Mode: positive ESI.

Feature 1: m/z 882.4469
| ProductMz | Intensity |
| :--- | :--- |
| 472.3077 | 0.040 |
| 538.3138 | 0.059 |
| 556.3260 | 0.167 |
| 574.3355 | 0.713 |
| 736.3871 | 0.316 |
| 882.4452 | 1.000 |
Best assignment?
Unknown. tR 7.4 min.

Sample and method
Organism: Solanum caavurana
Mass spectrometer: Q Exactive Plus
Preparation in this study: Herbarium plant material extracted; LC-MS/MS on Q Exactive Plus in positive mode.
Method: positive mode, Q Exactive Plus
Material: herbarium plant specimen
Study: RFA Herbarium Solanum samples 2018
Keywords: Solanum, Herbarium
